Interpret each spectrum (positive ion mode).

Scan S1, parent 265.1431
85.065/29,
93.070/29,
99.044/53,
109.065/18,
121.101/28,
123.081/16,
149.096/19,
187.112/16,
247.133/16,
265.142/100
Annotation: Not annotated. Retention time: 165 s.

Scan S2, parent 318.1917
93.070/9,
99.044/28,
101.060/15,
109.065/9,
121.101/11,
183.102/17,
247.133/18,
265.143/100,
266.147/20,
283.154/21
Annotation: C15H28NO6+; most likely C15H24O6 as [M+NH4]+. No structure assigned. Confidence 0.99. Retention time: 165 s.
Annotated peaks: 283.154 C15H23O5+ | 265.143 C15H21O4+ | 247.133 C15H19O3+ | 183.102 C10H15O3+ | 121.101 C9H13+ | 109.065 C7H9O+ | 101.060 C5H9O2+ | 99.044 C5H7O2+ | 93.070 C7H9+

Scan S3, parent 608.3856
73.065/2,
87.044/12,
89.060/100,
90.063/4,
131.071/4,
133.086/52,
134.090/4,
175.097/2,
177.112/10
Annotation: C26H54O14, [M+NH4]+: HO-PEG13-OH or an isomer (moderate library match). OCCOCCOCCOCCOCCOCCOCCOCCOCCOCCOCCOCCOCCO. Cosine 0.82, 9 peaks. Retention time: 167 s.
Annotated peaks: 177.112 C8H17O4+ | 133.086 C6H13O3+ | 89.060 C4H9O2+ | 87.044 C4H7O2+ | 73.065 C4H9O+

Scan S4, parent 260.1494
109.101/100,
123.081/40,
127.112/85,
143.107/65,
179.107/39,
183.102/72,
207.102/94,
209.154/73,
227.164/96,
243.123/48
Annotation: C12H22NO5+; most likely C12H18O5 as [M+NH4]+. No structure assigned. Confidence 0.97. Retention time: 167 s.
Annotated peaks: 243.123 C12H19O5+ | 207.102 C12H15O3+ | 183.102 C10H15O3+ | 179.107 C11H15O2+ | 143.107 C8H15O2+ | 127.112 C8H15O+ | 123.081 C8H11O+ | 109.101 C8H13+

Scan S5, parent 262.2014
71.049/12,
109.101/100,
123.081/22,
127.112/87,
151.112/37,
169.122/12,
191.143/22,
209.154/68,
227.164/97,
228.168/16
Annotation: C13H28NO4+; most likely C13H24O4 as [M+NH4]+. No structure assigned. Confidence 0.99. Retention time: 167 s.
Structure candidates for C13H24O4 [M+NH4]+, most likely first: CC(=O)CCC(O)C1(C)CCC(C(C)(C)O)O1: 0.11 | other: 0.89
Annotated peaks: 227.164 C13H23O3+ | 209.154 C13H21O2+ | 191.143 C13H19O+ | 169.122 C10H17O2+ | 151.112 C10H15O+ | 127.112 C8H15O+ | 123.081 C8H11O+ | 109.101 C8H13+ | 71.049 C4H7O+

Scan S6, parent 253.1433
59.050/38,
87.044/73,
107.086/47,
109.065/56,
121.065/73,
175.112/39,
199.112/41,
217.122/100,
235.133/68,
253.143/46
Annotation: Composition C14H21O4+; not identified further. Confidence 0.99. Retention time: 168 s.
Annotated peaks: 253.143 C14H21O4+ precursor | 235.133 C14H19O3+ | 217.122 C14H17O2+ | 199.112 C14H15O+ | 175.112 C12H15O+ | 121.065 C8H9O+ | 109.065 C7H9O+ | 107.086 C8H11+ | 87.044 C4H7O2+ | 59.050 C3H7O+

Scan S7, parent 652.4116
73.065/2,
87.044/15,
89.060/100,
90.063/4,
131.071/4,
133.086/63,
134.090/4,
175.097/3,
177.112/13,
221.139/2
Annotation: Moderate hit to HO-PEG14-OH, OCCOCCOCCOCCOCCOCCOCCOCCOCCOCCOCCOCCOCCOCCO; C28H58O15 as [M+NH4]+. The formula is firmer than the structure. Retention time: 170 s.
Annotated peaks: 221.139 C10H21O5+ | 177.112 C8H17O4+ | 175.097 C8H15O4+ | 133.086 C6H13O3+ | 131.071 C6H11O3+ | 89.060 C4H9O2+ | 87.044 C4H7O2+ | 73.065 C4H9O+

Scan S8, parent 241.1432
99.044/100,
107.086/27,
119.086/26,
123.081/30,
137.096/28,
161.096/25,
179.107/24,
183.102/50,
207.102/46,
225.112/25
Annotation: Composition C13H21O4+; not identified further. Confidence 0.97. Retention time: 172 s.
Annotated peaks: 225.112 C12H17O4+ | 207.102 C12H15O3+ | 183.102 C10H15O3+ | 179.107 C11H15O2+ | 161.096 C11H13O+ | 137.096 C9H13O+ | 123.081 C8H11O+ | 119.086 C9H11+ | 107.086 C8H11+ | 99.044 C5H7O2+

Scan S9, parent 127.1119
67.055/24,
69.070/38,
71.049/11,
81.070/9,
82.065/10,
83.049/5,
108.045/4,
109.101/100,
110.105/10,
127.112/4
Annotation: Composition C8H15O+; not identified further. Confidence 1.00. Retention time: 172 s.
Structure candidates for C8H14O [M+H]+, most likely first: sulcatone, CC(=O)CCC=C(C)C: 0.17 | 5-Octen-2-one, CCC=CCCC(C)=O: 0.05 | 5-Methyl-5-hepten-2-one, CC=C(C)CCC(C)=O: 0.05 | other: 0.73
Annotated peaks: 127.112 C8H15O+ precursor | 109.101 C8H13+ | 83.049 C5H7O+ | 81.070 C6H9+ | 71.049 C4H7O+ | 69.070 C5H9+ | 67.055 C5H7+

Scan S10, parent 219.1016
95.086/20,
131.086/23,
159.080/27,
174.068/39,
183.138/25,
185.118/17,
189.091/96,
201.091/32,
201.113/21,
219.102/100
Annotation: Composition C13H15O3+; not identified further. Confidence 1.00. Retention time: 173 s.
Annotated peaks: 219.102 C13H15O3+ precursor | 201.091 C13H13O2+ | 189.091 C12H13O2+ | 174.068 C11H10O2+• | 159.080 C11H11O+ | 131.086 C10H11+ | 95.086 C7H11+

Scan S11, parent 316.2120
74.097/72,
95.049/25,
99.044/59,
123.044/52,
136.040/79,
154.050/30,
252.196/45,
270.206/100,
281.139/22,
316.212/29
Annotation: Composition C16H30NO5+; not identified further. Confidence 0.99. Retention time: 174 s.
Annotated peaks: 316.212 C16H30NO5+ precursor | 270.206 C15H28NO3+ | 252.196 C15H26NO2+ | 154.050 C7H8NO3+ | 136.040 C7H6NO2+ | 123.044 C7H7O2+ | 99.044 C5H7O2+ | 95.049 C6H7O+ | 74.097 C4H12N+

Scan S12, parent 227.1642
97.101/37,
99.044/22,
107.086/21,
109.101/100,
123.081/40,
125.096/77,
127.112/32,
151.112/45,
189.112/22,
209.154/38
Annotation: Composition C13H23O3+; not identified further. Confidence 1.00. Retention time: 175 s.
Annotated peaks: 209.154 C13H21O2+ | 151.112 C10H15O+ | 127.112 C8H15O+ | 125.096 C8H13O+ | 123.081 C8H11O+ | 109.101 C8H13+ | 107.086 C8H11+ | 99.044 C5H7O2+ | 97.101 C7H13+

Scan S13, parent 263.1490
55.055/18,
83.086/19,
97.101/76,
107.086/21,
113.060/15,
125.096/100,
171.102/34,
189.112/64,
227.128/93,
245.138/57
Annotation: [M+H]+ of C12H22O6. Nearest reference: MG 9:1;O2; the fit is partial. Retention time: 176 s.
Annotated peaks: 245.138 C12H21O5+ | 227.128 C12H19O4+ | 189.112 C9H17O4+ | 171.102 C9H15O3+ | 125.096 C8H13O+ | 107.086 C8H11+ | 97.101 C7H13+ | 83.086 C6H11+ | 55.055 C4H7+

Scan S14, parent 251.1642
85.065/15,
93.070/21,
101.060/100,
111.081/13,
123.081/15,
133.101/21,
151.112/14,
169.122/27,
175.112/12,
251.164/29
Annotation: Composition C15H23O3+; not identified further. Confidence 1.00. Retention time: 176 s.
Annotated peaks: 251.164 C15H23O3+ precursor | 175.112 C12H15O+ | 169.122 C10H17O2+ | 151.112 C10H15O+ | 133.101 C10H13+ | 123.081 C8H11O+ | 111.081 C7H11O+ | 101.060 C5H9O2+ | 93.070 C7H9+ | 85.065 C5H9O+

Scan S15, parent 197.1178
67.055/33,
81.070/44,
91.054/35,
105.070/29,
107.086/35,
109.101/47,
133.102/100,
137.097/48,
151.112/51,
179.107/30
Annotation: Composition C11H17O3+; not identified further. Confidence 1.00. Retention time: 178 s.
Annotated peaks: 179.107 C11H15O2+ | 151.112 C10H15O+ | 137.097 C9H13O+ | 133.102 C10H13+ | 109.101 C8H13+ | 107.086 C8H11+ | 105.070 C8H9+ | 91.054 C7H7+ | 81.070 C6H9+ | 67.055 C5H7+

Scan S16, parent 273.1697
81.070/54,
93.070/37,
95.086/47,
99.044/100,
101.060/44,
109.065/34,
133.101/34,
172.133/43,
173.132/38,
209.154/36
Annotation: Composition C14H25O5+; not identified further. Confidence 0.93. Retention time: 180 s.
Annotated peaks: 209.154 C13H21O2+ | 173.132 C13H17+ | 133.101 C10H13+ | 109.065 C7H9O+ | 101.060 C5H9O2+ | 99.044 C5H7O2+ | 95.086 C7H11+ | 93.070 C7H9+ | 81.070 C6H9+

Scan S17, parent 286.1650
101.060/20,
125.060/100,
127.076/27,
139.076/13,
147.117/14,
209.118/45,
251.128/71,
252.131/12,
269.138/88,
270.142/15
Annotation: C14H24NO5+; most likely C14H20O5 as [M+NH4]+. No structure assigned. Confidence 0.99. Retention time: 180 s.
Annotated peaks: 269.138 C14H21O5+ | 251.128 C14H19O4+ | 209.118 C12H17O3+ | 147.117 C11H15+ | 139.076 C8H11O2+ | 127.076 C7H11O2+ | 125.060 C7H9O2+ | 101.060 C5H9O2+

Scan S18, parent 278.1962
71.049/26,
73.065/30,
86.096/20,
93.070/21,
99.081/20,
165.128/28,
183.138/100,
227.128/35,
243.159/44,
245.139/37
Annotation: Composition C13H28NO5+; not identified further. Confidence 0.98. Retention time: 180 s.
Annotated peaks: 243.159 C13H23O4+ | 183.138 C11H19O2+ | 165.128 C11H17O+ | 99.081 C6H11O+ | 93.070 C7H9+ | 73.065 C4H9O+ | 71.049 C4H7O+

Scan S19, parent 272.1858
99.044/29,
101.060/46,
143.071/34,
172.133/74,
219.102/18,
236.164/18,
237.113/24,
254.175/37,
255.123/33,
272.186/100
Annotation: Composition C14H26NO4+; not identified further. Confidence 0.95. Retention time: 181 s.
Annotated peaks: 272.186 C14H26NO4+ precursor | 254.175 C14H24NO3+ | 236.164 C14H22NO2+ | 172.133 C9H18NO2+ | 143.071 C7H11O3+ | 101.060 C5H9O2+ | 99.044 C5H7O2+

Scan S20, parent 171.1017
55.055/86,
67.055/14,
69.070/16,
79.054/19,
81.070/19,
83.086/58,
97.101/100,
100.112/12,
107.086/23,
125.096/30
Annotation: Composition C9H15O3+; not identified further. Confidence 1.00. Retention time: 182 s.
Annotated peaks: 125.096 C8H13O+ | 107.086 C8H11+ | 97.101 C7H13+ | 83.086 C6H11+ | 81.070 C6H9+ | 79.054 C6H7+ | 69.070 C5H9+ | 67.055 C5H7+ | 55.055 C4H7+

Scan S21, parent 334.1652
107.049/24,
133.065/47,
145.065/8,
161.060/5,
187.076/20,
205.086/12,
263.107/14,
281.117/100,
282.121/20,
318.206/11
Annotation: C18H24NO5+; most likely C18H20O5 as [M+NH4]+. No structure assigned. Confidence 0.97. Retention time: 182 s.
Annotated peaks: 281.117 C18H17O3+ | 263.107 C18H15O2+ | 205.086 C12H13O3+ | 187.076 C12H11O2+ | 161.060 C10H9O2+ | 145.065 C10H9O+ | 133.065 C9H9O+ | 107.049 C7H7O+

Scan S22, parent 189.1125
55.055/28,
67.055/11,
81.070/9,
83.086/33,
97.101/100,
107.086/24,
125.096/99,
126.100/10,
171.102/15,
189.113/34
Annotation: [M+H]+, C9H16O4, O=C(O)CCCCCCCC(=O)O, Azelaic acid [level 2] Shorthand FA 9:1;O2. Retention time: 183 s.
Annotated peaks: 189.113 C9H17O4+ precursor | 171.102 C9H15O3+ | 125.096 C8H13O+ | 107.086 C8H11+ | 97.101 C7H13+ | 83.086 C6H11+ | 81.070 C6H9+ | 67.055 C5H7+ | 55.055 C4H7+

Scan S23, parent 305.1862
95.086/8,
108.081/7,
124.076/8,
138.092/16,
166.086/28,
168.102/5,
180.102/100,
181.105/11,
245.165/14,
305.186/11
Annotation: Composition C17H25N2O3+; not identified further. Confidence 0.98. Retention time: 184 s.
Annotated peaks: 305.186 C17H25N2O3+ precursor | 245.165 C15H21N2O+ | 180.102 C10H14NO2+ | 168.102 C9H14NO2+ | 166.086 C9H12NO2+ | 138.092 C8H12NO+ | 124.076 C7H10NO+ | 108.081 C7H10N+ | 95.086 C7H11+

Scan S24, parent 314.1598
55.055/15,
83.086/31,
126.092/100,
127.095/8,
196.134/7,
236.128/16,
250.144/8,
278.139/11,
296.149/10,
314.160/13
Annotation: Composition C15H24NO6+; not identified further. Confidence 0.97. Retention time: 185 s.
Annotated peaks: 314.160 C15H24NO6+ precursor | 296.149 C15H22NO5+ | 278.139 C15H20NO4+ | 250.144 C14H20NO3+ | 236.128 C13H18NO3+ | 196.134 C11H18NO2+ | 126.092 C7H12NO+ | 83.086 C6H11+ | 55.055 C4H7+

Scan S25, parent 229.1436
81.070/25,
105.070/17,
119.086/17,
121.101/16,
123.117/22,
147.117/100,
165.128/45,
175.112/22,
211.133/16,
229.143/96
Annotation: C12H20O4, [M+H]+: FA 12:2;O2 or an isomer (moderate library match). Retention time: 185 s.
Annotated peaks: 229.143 C12H21O4+ precursor | 175.112 C12H15O+ | 165.128 C11H17O+ | 147.117 C11H15+ | 123.117 C9H15+ | 121.101 C9H13+ | 119.086 C9H11+ | 105.070 C8H9+ | 81.070 C6H9+

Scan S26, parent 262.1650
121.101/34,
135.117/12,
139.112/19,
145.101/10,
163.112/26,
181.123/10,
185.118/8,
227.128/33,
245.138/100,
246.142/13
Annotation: Composition C12H24NO5+; not identified further. Confidence 1.00. Retention time: 186 s.
Annotated peaks: 245.138 C12H21O5+ | 227.128 C12H19O4+ | 185.118 C10H17O3+ | 181.123 C11H17O2+ | 163.112 C11H15O+ | 145.101 C11H13+ | 139.112 C9H15O+ | 135.117 C10H15+ | 121.101 C9H13+

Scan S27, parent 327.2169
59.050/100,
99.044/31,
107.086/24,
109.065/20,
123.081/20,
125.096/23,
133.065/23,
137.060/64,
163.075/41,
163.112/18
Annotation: Composition C18H31O5+; not identified further. Confidence 0.96. Retention time: 186 s.
Annotated peaks: 163.112 C11H15O+ | 163.075 C10H11O2+ | 137.060 C8H9O2+ | 133.065 C9H9O+ | 125.096 C8H13O+ | 123.081 C8H11O+ | 109.065 C7H9O+ | 107.086 C8H11+ | 99.044 C5H7O2+ | 59.050 C3H7O+

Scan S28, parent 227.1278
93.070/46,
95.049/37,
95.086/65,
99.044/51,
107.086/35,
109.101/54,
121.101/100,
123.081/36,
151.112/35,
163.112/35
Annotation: Composition C12H19O4+; not identified further. Confidence 1.00. Retention time: 189 s.
Annotated peaks: 163.112 C11H15O+ | 151.112 C10H15O+ | 123.081 C8H11O+ | 121.101 C9H13+ | 109.101 C8H13+ | 107.086 C8H11+ | 99.044 C5H7O2+ | 95.086 C7H11+ | 95.049 C6H7O+ | 93.070 C7H9+

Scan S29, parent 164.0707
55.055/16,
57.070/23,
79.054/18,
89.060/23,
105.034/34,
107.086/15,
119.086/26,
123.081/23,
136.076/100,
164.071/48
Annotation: Composition C9H10NO2+; not identified further. Confidence 0.99. Retention time: 190 s.
Annotated peaks: 164.071 C9H10NO2+ precursor | 136.076 C8H10NO+ | 105.034 C7H5O+ | 79.054 C6H7+ | 55.055 C4H7+

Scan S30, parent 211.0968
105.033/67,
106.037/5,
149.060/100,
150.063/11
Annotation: C11H15O4+; most likely C11H14O4 as [M+H]+. No structure assigned. Confidence 1.00. Retention time: 190 s.
Structure candidates for C11H14O4 [M+H]+, most likely first: 2-(2-Hydroxyethoxy)ethyl benzoate, O=C(OCCOCCO)c1ccccc1: 0.60 | other: 0.40
Annotated peaks: 149.060 C9H9O2+ | 105.033 C7H5O+

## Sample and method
Species: Homo sapiens
Instrument: Q Exactive
Study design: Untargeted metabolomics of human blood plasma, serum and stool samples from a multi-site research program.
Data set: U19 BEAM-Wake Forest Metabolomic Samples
